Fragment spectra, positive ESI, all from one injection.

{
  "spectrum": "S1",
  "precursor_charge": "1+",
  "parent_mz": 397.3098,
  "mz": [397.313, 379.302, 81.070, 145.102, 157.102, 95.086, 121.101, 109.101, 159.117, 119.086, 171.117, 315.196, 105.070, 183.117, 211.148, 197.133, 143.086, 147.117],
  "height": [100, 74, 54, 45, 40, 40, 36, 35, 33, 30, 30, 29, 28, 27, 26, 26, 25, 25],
  "label": ["precursor", "C27H39O+ (H2O lost)", "C6H9+", "C11H13+", "C12H13+", "C7H11+", "C9H13+", "C8H13+", "C12H15+", "C9H11+", "C13H15+", "", "C8H9+", "C14H15+", "C16H19+ (C11H22O2 lost)", "C15H17+", "C11H11+", "C11H15+"]
}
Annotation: The ion is C27H41O2+. Class: Steroids and steroid derivatives. (p = 1.00). Observed at 4.1 min.

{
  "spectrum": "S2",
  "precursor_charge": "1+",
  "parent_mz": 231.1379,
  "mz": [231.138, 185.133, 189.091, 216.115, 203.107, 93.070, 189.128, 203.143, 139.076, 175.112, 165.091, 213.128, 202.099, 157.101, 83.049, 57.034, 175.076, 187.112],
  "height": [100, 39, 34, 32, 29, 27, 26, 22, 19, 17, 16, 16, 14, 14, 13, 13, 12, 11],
  "label": ["precursor", "C14H17+ (CH2O2 lost)", "C12H13O2+ (C3H6 lost)", "C14H16O2+•", "C13H15O2+ (C2H4 lost)", "C7H9+ (C8H10O2 lost)", "C13H17O+ (C2H2O lost)", "C14H19O+ (CO lost)", "C8H11O2+ (C7H8 lost)", "C12H15O+ (C3H4O lost)", "C10H13O2+ (C5H6 lost)", "C15H17O+ (H2O lost)", "C13H14O2+•", "C12H13+ (C3H6O2 lost)", "C5H7O+ (C10H12O lost)", "C3H5O+ (C12H14O lost)", "C11H11O2+ (C4H8 lost)", "C13H15O+ (C2H4O lost)"]
}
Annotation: The ion is C15H19O2+. (p = 1.00). Observed at 4.2 min.

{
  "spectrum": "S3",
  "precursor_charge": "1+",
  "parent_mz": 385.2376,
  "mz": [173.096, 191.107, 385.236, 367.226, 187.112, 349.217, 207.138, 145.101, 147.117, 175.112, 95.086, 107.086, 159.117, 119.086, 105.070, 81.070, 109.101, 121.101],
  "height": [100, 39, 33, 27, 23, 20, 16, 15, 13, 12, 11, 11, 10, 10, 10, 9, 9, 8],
  "label": ["C12H13O+", "C12H15O2+ (C12H18O2 lost)", "precursor", "C24H31O3+ (H2O lost)", "C13H15O+ (C11H18O3 lost)", "C24H29O2+ (2 H2O lost)", "C13H19O2+ (C11H14O2 lost)", "C11H13+", "C11H15+", "C12H15O+", "C7H11+", "C8H11+", "C12H15+", "C9H11+", "C8H9+", "C6H9+", "C8H13+", "C9H13+"]
}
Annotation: The ion is C24H33O4+. (p = 0.99). Observed at 4.2 min.

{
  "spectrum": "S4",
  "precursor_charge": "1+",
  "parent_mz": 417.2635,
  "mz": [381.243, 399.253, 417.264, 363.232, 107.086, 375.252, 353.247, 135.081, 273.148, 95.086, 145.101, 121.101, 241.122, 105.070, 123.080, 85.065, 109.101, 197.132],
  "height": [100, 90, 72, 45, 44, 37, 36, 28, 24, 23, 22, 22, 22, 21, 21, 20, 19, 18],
  "label": ["C25H33O3+ (2 H2O lost)", "C25H35O4+ (H2O lost)", "precursor", "C25H31O2+ (3 H2O lost)", "C8H11+", "C23H35O4+ (C2H2O lost)", "C24H33O2+ (CH2O2 + H2O lost)", "C9H11O+", "C17H21O3+ (C8H16O2 lost)", "C7H11+", "C11H13+", "C9H13+", "C16H17O2+ (C9H20O3 lost)", "C8H9+", "C8H11O+", "C5H9O+", "C8H13+", "C15H17+"]
}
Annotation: The ion is C25H37O5+. Class: Prenol lipids. (p = 1.00). Observed at 4.2 min.

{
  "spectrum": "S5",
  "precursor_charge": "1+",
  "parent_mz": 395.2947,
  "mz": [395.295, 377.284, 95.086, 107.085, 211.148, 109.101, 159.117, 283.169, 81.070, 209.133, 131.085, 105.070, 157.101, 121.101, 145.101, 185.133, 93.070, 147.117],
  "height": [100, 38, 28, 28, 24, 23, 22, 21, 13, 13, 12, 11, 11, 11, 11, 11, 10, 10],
  "label": ["precursor", "C27H37O+ (H2O lost)", "C7H11+", "C8H11+", "C16H19+ (C11H20O2 lost)", "C8H13+", "C12H15+", "C19H23O2+ (C8H16 lost)", "C6H9+", "C16H17+ (C11H22O2 lost)", "C10H11+", "C8H9+", "C12H13+", "C9H13+", "C11H13+", "C14H17+", "C7H9+", "C11H15+"]
}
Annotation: The ion is C27H39O2+. Class: Steroids and steroid derivatives. (p = 1.00). Observed at 4.2 min.
Possible structures for C27H40O3 [M+H-H2O]+ (probability): Calcipotriol, C=C1C(=CC=C2CCCC3(C)C2CCC3C(C)C=CC(O)C2CC2)CC(O)CC1O (18%); other (82%)

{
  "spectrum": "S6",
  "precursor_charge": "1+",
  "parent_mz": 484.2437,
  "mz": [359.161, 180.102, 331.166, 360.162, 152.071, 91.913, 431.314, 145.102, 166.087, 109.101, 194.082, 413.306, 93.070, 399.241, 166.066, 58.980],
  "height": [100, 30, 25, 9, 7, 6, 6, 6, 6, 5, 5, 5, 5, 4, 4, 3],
  "label": ["C19H23N2O5+ (C7H11NO lost)", "C10H14NO2+", "C18H23N2O4+ (C8H11NO2 lost)", "", "C8H10NO2+", "", "", "C11H13+", "C9H12NO2+", "C8H13+", "C10H12NO3+", "", "C7H9+", "", "C12H8N+", ""]
}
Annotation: Ion C26H34N3O6+, likely [M+H]+ of C26H33N3O6; structure open. Class: Tetrapyrroles and derivatives. (p = 0.91). Observed at 4.2 min.

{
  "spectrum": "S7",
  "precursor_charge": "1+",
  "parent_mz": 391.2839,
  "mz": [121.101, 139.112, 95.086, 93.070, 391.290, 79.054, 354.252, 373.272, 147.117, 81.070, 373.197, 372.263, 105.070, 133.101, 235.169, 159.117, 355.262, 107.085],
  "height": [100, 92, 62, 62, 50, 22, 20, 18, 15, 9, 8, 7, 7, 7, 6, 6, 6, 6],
  "label": ["C9H13+", "C9H15O+", "C7H11+", "C7H9+", "", "C6H7+", "", "C24H37O3+ (H2O lost)", "C11H15+", "C6H9+", "", "", "C8H9+", "C10H13+", "C15H23O2+ (C9H16O2 lost)", "C12H15+", "C24H35O2+ (2 H2O lost)", "C8H11+"]
}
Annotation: The ion is C24H39O4+. (p = 0.99). Observed at 4.2 min.

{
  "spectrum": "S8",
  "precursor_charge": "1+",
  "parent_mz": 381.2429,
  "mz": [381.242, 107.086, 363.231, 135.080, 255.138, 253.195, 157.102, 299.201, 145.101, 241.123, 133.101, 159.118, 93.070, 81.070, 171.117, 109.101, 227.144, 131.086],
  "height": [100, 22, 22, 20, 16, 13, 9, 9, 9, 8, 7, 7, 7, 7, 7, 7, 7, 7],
  "label": ["precursor", "C8H11+", "C25H31O2+ (H2O lost)", "C9H11O+", "C17H19O2+ (C8H14O lost)", "C19H25+ (C6H8O3 lost)", "C12H13+", "C20H27O2+ (C5H6O lost)", "C11H13+", "C16H17O2+ (C9H16O lost)", "C10H13+", "C12H15+", "C7H9+", "C6H9+", "C13H15+", "C8H13+", "C16H19O+ (C9H14O2 lost)", "C10H11+"]
}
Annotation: Ion formula probably C25H33O3+. (p = 0.88). Observed at 4.2 min.

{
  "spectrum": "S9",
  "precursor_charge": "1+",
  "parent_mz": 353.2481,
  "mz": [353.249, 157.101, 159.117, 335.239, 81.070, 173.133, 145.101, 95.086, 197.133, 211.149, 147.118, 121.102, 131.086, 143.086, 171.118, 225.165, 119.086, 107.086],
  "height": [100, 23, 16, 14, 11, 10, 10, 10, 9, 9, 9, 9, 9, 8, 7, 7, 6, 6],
  "label": ["precursor", "C12H13+ (C12H20O2 lost)", "C12H15+ (C12H18O2 lost)", "C24H31O+ (H2O lost)", "C6H9+", "C13H17+ (C11H16O2 lost)", "C11H13+", "C7H11+", "C15H17+ (C9H16O2 lost)", "C16H19+ (C8H14O2 lost)", "C11H15+", "C9H13+", "C10H11+", "C11H11+", "C13H15+ (C11H18O2 lost)", "C17H21+ (C7H12O2 lost)", "C9H11+", "C8H11+"]
}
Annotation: The ion is C24H33O2+. Class: Steroids and steroid derivatives. (p = 0.99). Observed at 4.2 min.

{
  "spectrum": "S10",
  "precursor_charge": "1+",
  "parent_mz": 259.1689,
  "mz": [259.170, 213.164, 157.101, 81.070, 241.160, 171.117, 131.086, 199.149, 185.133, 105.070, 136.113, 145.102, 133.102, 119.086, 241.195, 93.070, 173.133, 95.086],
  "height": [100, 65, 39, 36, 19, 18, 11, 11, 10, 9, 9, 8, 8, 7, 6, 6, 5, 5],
  "label": ["precursor", "C16H21+ (CH2O2 lost)", "C12H13+ (C5H10O2 lost)", "C6H9+ (C11H14O2 lost)", "C17H21O+ (H2O lost)", "C13H15+ (C4H8O2 lost)", "C10H11+ (C7H12O2 lost)", "C15H19+ (C2H4O2 lost)", "C14H17+ (C3H6O2 lost)", "C8H9+ (C9H14O2 lost)", "", "C11H13+ (C6H10O2 lost)", "C10H13+ (C7H10O2 lost)", "C9H11+ (C8H12O2 lost)", "", "C7H9+ (C10H14O2 lost)", "C13H17+ (C4H6O2 lost)", "C7H11+ (C10H12O2 lost)"]
}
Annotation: The ion is C17H23O2+. (p = 1.00). Observed at 4.2 min.

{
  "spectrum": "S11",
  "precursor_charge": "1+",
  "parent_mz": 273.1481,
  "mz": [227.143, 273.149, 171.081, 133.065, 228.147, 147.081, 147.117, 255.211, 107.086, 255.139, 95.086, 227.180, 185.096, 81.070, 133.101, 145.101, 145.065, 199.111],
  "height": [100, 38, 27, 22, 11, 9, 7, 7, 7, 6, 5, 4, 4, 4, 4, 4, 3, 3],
  "label": ["C16H19O+ (CH2O2 lost)", "precursor", "C12H11O+ (C5H10O2 lost)", "C9H9O+ (C8H12O2 lost)", "", "C10H11O+ (C7H10O2 lost)", "C11H15+ (C6H6O3 lost)", "", "C8H11+ (C9H10O3 lost)", "C17H19O2+ (H2O lost)", "C7H11+ (C10H10O3 lost)", "", "C13H13O+ (C4H8O2 lost)", "C6H9+ (C11H12O3 lost)", "", "", "", ""]
}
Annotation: The ion is C17H21O3+. (p = 1.00). Observed at 4.2 min.

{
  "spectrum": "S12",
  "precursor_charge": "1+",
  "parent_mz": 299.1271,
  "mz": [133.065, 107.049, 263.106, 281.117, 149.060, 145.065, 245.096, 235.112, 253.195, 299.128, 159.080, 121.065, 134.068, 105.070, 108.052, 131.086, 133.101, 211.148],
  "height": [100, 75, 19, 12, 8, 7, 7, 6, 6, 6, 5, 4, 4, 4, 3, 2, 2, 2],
  "label": ["C9H9O+ (C9H10O3 lost)", "C7H7O+ (C11H12O3 lost)", "C18H15O2+ (2 H2O lost)", "C18H17O3+ (H2O lost)", "C9H9O2+ (C9H10O2 lost)", "C10H9O+ (C8H10O3 lost)", "C18H13O+ (3 H2O lost)", "C17H15O+ (CH2O2 + H2O lost)", "", "precursor", "C11H11O+ (C7H8O3 lost)", "C8H9O+ (C10H10O3 lost)", "", "C8H9+ (C10H10O4 lost)", "", "", "", ""]
}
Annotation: Neutral formula C18H18O4 ([M+H]+); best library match Enterolactone, SMILES O=C1OCC(Cc2cccc(O)c2)C1Cc1cccc(O)c1. Compound class: Lignans, neolignans and related compounds > Furanoid lignans. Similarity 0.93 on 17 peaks. Observed at 4.3 min.

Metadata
Species: Rattus norvegicus
Mass spectrometer: Q Exactive
Study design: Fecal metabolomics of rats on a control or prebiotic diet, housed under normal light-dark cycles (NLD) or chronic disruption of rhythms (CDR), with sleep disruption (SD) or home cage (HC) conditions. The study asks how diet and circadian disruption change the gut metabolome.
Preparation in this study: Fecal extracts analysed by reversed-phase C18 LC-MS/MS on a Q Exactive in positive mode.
Material: feces
Setting: chronic disruption of rhythms
Treatment: prebiotic diet
Project: ONR Primary - Rat - fecal
Accession: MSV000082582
